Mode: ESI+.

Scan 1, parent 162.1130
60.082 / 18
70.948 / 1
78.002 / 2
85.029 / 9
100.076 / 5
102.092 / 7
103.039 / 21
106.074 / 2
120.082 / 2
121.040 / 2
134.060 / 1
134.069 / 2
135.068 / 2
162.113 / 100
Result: The ion is C7H16NO3+. Confidence 1.00. Retention 12.1 min.
Fragment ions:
  162.113 precursor
  103.039 C4H7O3+
  102.092 C5H12NO+
  100.076 C5H10NO+
  85.029 C4H5O2+
  60.082 C3H10N+

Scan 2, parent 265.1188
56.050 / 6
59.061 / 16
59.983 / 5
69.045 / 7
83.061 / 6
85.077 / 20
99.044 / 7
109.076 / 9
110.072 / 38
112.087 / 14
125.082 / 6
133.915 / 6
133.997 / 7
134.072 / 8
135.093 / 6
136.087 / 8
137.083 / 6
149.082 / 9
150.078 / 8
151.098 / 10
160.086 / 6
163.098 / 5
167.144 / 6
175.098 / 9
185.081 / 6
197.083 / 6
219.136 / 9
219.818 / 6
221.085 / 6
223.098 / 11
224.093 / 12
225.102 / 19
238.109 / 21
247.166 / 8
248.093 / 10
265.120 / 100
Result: Formula only (level 4): C13H16N2O4, [M+H]+. Retention 11.8 min.
Fragment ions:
  265.120 precursor
  248.093 C13H14NO4+
  238.109 C12H16NO4+
  224.093 C11H14NO4+
  223.098 C12H15O4+
  185.081 C9H13O4+
  175.098 C11H13NO+•
  150.078 C8H10N2O+•
  137.083 C8H11NO+•
  136.087 C9H12O+•
  135.093 C8H11N2+
  134.072 C9H10O+•
  109.076 C6H9N2+
  99.044 C5H7O2+
  85.077 C4H9N2+
  83.061 C4H7N2+
  69.045 C3H5N2+
  59.061 C2H7N2+
  56.050 C3H6N+

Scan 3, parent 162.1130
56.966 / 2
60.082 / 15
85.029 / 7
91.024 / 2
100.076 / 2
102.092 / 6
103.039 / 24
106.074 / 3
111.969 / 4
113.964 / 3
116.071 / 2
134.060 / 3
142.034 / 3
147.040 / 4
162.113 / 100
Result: The ion is C7H16NO3+. Confidence 1.00. Retention 12.1 min.
Fragment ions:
  162.113 precursor
  116.071 C5H10NO2+
  103.039 C4H7O3+
  102.092 C5H12NO+
  100.076 C5H10NO+
  85.029 C4H5O2+
  60.082 C3H10N+

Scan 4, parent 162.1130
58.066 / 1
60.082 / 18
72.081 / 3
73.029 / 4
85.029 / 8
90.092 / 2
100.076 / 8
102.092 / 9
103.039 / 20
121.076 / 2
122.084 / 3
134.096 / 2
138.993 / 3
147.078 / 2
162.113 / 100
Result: The ion is C7H16NO3+. Confidence 1.00. Retention 12.1 min.
Fragment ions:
  162.113 precursor
  103.039 C4H7O3+
  102.092 C5H12NO+
  100.076 C5H10NO+
  90.092 C4H12NO+
  85.029 C4H5O2+
  73.029 C3H5O2+
  72.081 C4H10N+
  60.082 C3H10N+
  58.066 C3H8N+

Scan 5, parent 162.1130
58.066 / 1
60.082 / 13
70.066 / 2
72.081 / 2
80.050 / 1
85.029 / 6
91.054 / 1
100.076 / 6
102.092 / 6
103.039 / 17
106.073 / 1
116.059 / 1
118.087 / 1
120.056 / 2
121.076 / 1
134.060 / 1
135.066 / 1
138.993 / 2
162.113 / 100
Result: The ion is C7H16NO3+. Confidence 1.00. Retention 12.1 min.
Fragment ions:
  162.113 precursor
  118.087 C5H12NO2+
  103.039 C4H7O3+
  102.092 C5H12NO+
  100.076 C5H10NO+
  91.054 C7H7+
  85.029 C4H5O2+
  80.050 C5H6N+
  72.081 C4H10N+
  70.066 C4H8N+
  60.082 C3H10N+
  58.066 C3H8N+

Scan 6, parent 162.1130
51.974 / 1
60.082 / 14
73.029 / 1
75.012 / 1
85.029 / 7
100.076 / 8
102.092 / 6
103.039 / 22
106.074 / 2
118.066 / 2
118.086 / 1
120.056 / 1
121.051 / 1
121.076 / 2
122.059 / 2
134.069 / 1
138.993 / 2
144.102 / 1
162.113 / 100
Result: The ion is C7H16NO3+. Confidence 1.00. Retention 12.1 min.
Fragment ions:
  162.113 precursor
  144.102 C7H14NO2+
  118.086 C5H12NO2+
  103.039 C4H7O3+
  102.092 C5H12NO+
  100.076 C5H10NO+
  85.029 C4H5O2+
  73.029 C3H5O2+
  60.082 C3H10N+

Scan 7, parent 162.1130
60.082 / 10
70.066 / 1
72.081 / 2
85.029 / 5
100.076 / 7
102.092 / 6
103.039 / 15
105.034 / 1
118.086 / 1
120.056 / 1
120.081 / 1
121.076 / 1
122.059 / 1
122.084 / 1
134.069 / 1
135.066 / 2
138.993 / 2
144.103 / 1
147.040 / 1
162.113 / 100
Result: The ion is C7H16NO3+. Confidence 1.00. Retention 12.1 min.
Fragment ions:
  162.113 precursor
  144.103 C7H14NO2+
  118.086 C5H12NO2+
  103.039 C4H7O3+
  102.092 C5H12NO+
  100.076 C5H10NO+
  85.029 C4H5O2+
  72.081 C4H10N+
  70.066 C4H8N+
  60.082 C3H10N+

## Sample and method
Acquired on: Q Exactive Plus
Run type: pooled QC
Project: Swabbing Project Massive Documents data
Repository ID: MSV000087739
